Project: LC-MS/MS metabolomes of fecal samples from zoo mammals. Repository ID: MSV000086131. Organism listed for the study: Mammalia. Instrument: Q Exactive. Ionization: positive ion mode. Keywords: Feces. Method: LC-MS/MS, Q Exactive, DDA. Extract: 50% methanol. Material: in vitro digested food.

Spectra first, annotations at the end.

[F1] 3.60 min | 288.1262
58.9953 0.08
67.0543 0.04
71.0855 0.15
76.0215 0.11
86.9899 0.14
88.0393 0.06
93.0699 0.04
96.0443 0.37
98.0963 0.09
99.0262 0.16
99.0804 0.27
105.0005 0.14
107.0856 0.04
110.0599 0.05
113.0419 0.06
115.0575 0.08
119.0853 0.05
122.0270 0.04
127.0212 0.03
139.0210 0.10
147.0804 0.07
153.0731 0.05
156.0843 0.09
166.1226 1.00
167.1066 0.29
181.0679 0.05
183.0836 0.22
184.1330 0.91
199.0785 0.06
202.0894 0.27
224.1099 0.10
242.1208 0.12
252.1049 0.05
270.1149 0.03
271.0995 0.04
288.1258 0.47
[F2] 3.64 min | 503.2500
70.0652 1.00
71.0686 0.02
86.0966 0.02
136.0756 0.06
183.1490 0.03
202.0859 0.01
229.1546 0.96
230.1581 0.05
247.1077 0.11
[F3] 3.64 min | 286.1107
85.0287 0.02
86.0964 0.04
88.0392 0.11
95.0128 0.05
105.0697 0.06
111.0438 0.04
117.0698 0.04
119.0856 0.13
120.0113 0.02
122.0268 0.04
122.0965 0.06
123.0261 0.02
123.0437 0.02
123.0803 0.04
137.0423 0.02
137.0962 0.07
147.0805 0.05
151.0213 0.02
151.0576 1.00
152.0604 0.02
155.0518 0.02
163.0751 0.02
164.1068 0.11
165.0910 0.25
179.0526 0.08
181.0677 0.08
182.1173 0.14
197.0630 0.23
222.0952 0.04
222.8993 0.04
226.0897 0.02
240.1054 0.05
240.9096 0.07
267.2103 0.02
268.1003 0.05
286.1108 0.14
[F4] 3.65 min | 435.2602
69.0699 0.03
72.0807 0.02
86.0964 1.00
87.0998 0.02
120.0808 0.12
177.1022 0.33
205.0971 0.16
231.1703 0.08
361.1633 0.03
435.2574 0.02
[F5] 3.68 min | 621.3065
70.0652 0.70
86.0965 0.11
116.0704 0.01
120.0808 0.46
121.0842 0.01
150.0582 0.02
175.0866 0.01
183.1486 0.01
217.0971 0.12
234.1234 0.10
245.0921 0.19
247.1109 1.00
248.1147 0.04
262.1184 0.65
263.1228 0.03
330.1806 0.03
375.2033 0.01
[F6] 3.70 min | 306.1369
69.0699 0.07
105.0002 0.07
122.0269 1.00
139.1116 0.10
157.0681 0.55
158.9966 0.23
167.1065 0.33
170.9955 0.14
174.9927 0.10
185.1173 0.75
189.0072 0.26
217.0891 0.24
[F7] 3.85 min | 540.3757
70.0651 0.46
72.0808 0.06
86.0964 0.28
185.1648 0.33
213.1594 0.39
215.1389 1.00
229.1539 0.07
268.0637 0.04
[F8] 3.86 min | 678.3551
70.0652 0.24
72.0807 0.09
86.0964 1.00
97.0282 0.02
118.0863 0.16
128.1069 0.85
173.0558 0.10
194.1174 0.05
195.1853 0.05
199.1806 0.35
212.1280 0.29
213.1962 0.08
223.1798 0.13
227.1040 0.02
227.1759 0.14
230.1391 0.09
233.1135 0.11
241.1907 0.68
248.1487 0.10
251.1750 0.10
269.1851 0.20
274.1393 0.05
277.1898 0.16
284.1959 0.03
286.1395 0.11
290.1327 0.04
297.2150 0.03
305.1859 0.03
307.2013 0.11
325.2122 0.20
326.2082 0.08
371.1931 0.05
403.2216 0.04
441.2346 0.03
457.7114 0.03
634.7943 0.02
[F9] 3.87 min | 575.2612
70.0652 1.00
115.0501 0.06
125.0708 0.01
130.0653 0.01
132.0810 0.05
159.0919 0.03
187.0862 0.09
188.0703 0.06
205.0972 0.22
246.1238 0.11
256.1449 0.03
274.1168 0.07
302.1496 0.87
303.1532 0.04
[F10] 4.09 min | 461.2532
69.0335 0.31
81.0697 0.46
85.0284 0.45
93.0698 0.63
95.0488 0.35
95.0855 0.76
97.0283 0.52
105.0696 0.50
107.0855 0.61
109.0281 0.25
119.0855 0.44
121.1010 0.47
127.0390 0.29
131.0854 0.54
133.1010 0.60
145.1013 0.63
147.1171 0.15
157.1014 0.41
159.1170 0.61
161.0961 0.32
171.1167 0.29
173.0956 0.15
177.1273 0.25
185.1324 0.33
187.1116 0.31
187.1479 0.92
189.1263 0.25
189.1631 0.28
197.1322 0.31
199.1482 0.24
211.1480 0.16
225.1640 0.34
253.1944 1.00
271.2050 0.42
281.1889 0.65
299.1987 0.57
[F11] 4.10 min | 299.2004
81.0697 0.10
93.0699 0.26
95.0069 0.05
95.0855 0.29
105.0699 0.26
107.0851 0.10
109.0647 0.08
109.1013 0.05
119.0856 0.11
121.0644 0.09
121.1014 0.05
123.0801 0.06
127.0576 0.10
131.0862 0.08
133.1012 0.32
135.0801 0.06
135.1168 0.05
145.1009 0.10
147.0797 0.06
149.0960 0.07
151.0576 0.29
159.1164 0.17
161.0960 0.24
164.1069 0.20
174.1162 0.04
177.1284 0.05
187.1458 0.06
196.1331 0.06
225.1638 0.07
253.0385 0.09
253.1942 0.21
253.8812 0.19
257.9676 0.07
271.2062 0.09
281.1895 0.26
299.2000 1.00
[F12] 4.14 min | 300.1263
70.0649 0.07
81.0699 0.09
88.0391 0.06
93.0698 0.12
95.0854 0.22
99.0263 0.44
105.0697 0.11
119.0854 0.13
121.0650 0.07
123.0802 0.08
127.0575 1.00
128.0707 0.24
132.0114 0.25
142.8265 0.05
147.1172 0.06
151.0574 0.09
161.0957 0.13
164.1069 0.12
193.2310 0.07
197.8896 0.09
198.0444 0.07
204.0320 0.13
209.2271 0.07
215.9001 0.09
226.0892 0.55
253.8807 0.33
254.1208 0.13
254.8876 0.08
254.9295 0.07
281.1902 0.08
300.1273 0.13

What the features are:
F1 (288.1262): The ion is C13H22NO4S+. Likely class: Carboxylic acids and derivatives.
Peak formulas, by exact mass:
  58.9953 = C2H3S+
  67.0543 = C5H7+
  71.0855 = C5H11+
  76.0215 = C2H6NS+
  86.9899 = C3H3OS+
  88.0393 = C3H6NO2+
  93.0699 = C7H9+
  96.0443 = C5H6NO+
  98.0963 = C6H12N+
  99.0262 = C5H7S+
  99.0804 = C6H11O+
  105.0005 = C3H5O2S+
  107.0856 = C8H11+
  110.0599 = C6H8NO+
  113.0419 = C6H9S+
  115.0575 = C6H11S+
  119.0853 = C9H11+
  139.0210 = C7H7OS+
  147.0804 = C10H11O+
  153.0731 = C9H13S+
  156.0843 = C8H14NS+
  166.1226 = C10H16NO+
  167.1066 = C10H15O2+
  181.0679 = C10H13OS+
  183.0836 = C10H15OS+
  184.1330 = C10H18NO2+
  199.0785 = C10H15O2S+ (loss of C3H7NO2)
  202.0894 = C9H16NO2S+ (loss of C4H6O2)
  224.1099 = C12H18NOS+ (loss of CH2O2 + H2O)
  242.1208 = C12H20NO2S+ (loss of CH2O2)
  252.1049 = C13H18NO2S+ (loss of 2 H2O)
  271.0995 = C13H19O4S+ (loss of NH3)
  288.1258 = C13H22NO4S+ (precursor)
F2 (503.2500): The ion is C25H35N4O7+.
Peak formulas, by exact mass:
  70.0652 = C4H8N+
  136.0756 = C8H10NO+
  229.1546 = C11H21N2O3+
  247.1077 = C13H15N2O3+
F3 (286.1107): C13H20NO4S+; most likely C13H19NO4S as [M+H]+. No structure assigned.
Peak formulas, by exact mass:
  86.0964 = C5H12N+
  88.0392 = C3H6NO2+
  95.0128 = C5H3O2+
  105.0697 = C8H9+
  111.0438 = C6H7O2+
  117.0698 = C9H9+
  119.0856 = C9H11+
  122.0268 = C3H8NO2S+
  122.0965 = C8H12N+
  123.0803 = C8H11O+
  137.0962 = C9H13O+
  147.0805 = C10H11O+
  151.0576 = C9H11S+
  164.1068 = C10H14NO+
  165.0910 = C10H13O2+
  179.0526 = C10H11OS+
  181.0677 = C10H13OS+
  182.1173 = C10H16NO2+
  197.0630 = C10H13O2S+ (loss of C3H7NO2)
  240.1054 = C12H18NO2S+ (loss of CH2O2)
  268.1003 = C13H18NO3S+ (loss of H2O)
  286.1108 = C13H20NO4S+ (precursor)
F4 (435.2602): C22H35N4O5+; most likely C22H34N4O5 as [M+H]+. No structure assigned.
Peak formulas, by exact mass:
  86.0964 = C5H12N+
  120.0808 = C8H10N+
  177.1022 = C10H13N2O+
  205.0971 = C11H13N2O2+
  231.1703 = C11H23N2O3+
  435.2574 = C22H35N4O5+ (precursor)
F5 (621.3065): The ion is C29H45N6O7S+.
Peak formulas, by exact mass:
  70.0652 = C4H8N+
  86.0965 = C5H12N+
  120.0808 = C8H10N+
  217.0971 = C12H13N2O2+
  234.1234 = C12H16N3O2+
  262.1184 = C13H16N3O3+
F6 (306.1369): C13H24NO5S+; most likely C13H23NO5S as [M+H]+. No structure assigned. Likely class: Carboxylic acids and derivatives.
Ranked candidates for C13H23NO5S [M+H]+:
  CCCCCC(=O)CC(CC(=O)O)SCC(N)C(=O)O (in silico) 0.17
  not listed 0.83
Peak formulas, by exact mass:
  69.0699 = C5H9+
  105.0002 = C3H5O2S+
  122.0269 = C3H8NO2S+
  139.1116 = C9H15O+
  157.0681 = C8H13OS+
  167.1065 = C10H15O2+
  185.1173 = C10H17O3+
  217.0891 = C10H17O3S+ (loss of C3H7NO2)
F7 (540.3757): The ion is C27H50N5O6+. Likely class: Polypeptides.
Peak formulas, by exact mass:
  70.0651 = C4H8N+
  72.0808 = C4H10N+
  86.0964 = C5H12N+
  185.1648 = C10H21N2O+
  213.1594 = C11H21N2O2+
  215.1389 = C10H19N2O3+
  229.1539 = C11H21N2O3+
F8 (678.3551): C29H52N5O13+; most likely C29H51N5O13 as [M+H]+. No structure assigned. Likely class: Carboxylic acids and derivatives.
Peak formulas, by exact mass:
  70.0652 = C4H8N+
  72.0807 = C4H10N+
  86.0964 = C5H12N+
  118.0863 = C5H12NO2+
  128.1069 = C7H14NO+
  173.0558 = C6H9N2O4+
  194.1174 = C11H16NO2+
  195.1853 = C12H23N2+
  199.1806 = C11H23N2O+
  212.1280 = C11H18NO3+
  213.1962 = C12H25N2O+
  223.1798 = C13H23N2O+
  227.1759 = C12H23N2O2+
  233.1135 = C9H17N2O5+
  241.1907 = C13H25N2O2+
  248.1487 = C11H22NO5+
  251.1750 = C14H23N2O2+
  269.1851 = C14H25N2O3+
  274.1393 = C11H20N3O5+
  277.1898 = C14H23N5O+•
  286.1395 = C12H20N3O5+
  307.2013 = C17H27N2O3+
  325.2122 = C17H29N2O4+
  371.1931 = C16H27N4O6+
F9 (575.2612): The ion is C30H35N6O6+. Likely class: Polypeptides.
Peak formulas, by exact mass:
  70.0652 = C4H8N+
  115.0501 = C4H7N2O2+
  132.0810 = C9H10N+
  187.0862 = C11H11N2O+
  188.0703 = C11H10NO2+
  205.0972 = C11H13N2O2+
  246.1238 = C13H16N3O2+
  302.1496 = C16H20N3O3+
F10 (461.2532): Ion formula probably C26H37O7+.
Peak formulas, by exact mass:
  69.0335 = C4H5O+
  81.0697 = C6H9+
  85.0284 = C4H5O2+
  93.0698 = C7H9+
  95.0488 = C6H7O+
  95.0855 = C7H11+
  97.0283 = C5H5O2+
  105.0696 = C8H9+
  107.0855 = C8H11+
  109.0281 = C6H5O2+
  119.0855 = C9H11+
  121.1010 = C9H13+
  127.0390 = C6H7O3+
  131.0854 = C10H11+
  133.1010 = C10H13+
  145.1013 = C11H13+
  147.1171 = C11H15+
  157.1014 = C12H13+
  159.1170 = C12H15+
  161.0961 = C11H13O+
  171.1167 = C13H15+
  173.0956 = C12H13O+
  177.1273 = C12H17O+
  185.1324 = C14H17+
  187.1116 = C13H15O+
  187.1479 = C14H19+
  189.1263 = C13H17O+
  189.1631 = C14H21+
  197.1322 = C15H17+
  199.1482 = C15H19+
  211.1480 = C16H19+
  225.1640 = C17H21+
  253.1944 = C19H25+
  271.2050 = C19H27O+
  281.1889 = C20H25O+
F11 (299.2004): The ion is C20H27O2+.
Peak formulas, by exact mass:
  81.0697 = C6H9+
  93.0699 = C7H9+
  95.0855 = C7H11+
  105.0699 = C8H9+
  107.0851 = C8H11+
  109.0647 = C7H9O+
  109.1013 = C8H13+
  119.0856 = C9H11+
  121.0644 = C8H9O+
  121.1014 = C9H13+
  123.0801 = C8H11O+
  131.0862 = C10H11+
  133.1012 = C10H13+
  135.0801 = C9H11O+
  135.1168 = C10H15+
  145.1009 = C11H13+
  147.0797 = C10H11O+
  149.0960 = C10H13O+
  159.1164 = C12H15+
  161.0960 = C11H13O+
  225.1638 = C17H21+ (loss of C3H6O2)
  253.1942 = C19H25+ (loss of CH2O2)
  271.2062 = C19H27O+ (loss of CO)
  281.1895 = C20H25O+ (loss of H2O)
  299.2000 = C20H27O2+ (precursor)
F12 (300.1263): C14H22NO4S+; most likely C14H21NO4S as [M+H]+. No structure assigned.
Peak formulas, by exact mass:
  70.0649 = C4H8N+
  81.0699 = C6H9+
  88.0391 = C3H6NO2+
  93.0698 = C7H9+
  95.0854 = C7H11+
  99.0263 = C5H7S+
  105.0697 = C8H9+
  119.0854 = C9H11+
  121.0650 = C8H9O+
  123.0802 = C8H11O+
  127.0575 = C7H11S+
  128.0707 = C6H10NO2+
  132.0114 = C4H6NO2S+
  147.1172 = C11H15+
  151.0574 = C9H11S+
  161.0957 = C11H13O+
  164.1069 = C10H14NO+
  204.0320 = C7H10NO4S+ (loss of C7H12)
  226.0892 = C11H16NO2S+ (loss of C3H6O2)
  254.1208 = C13H20NO2S+ (loss of CH2O2)
  300.1273 = C14H22NO4S+ (precursor)
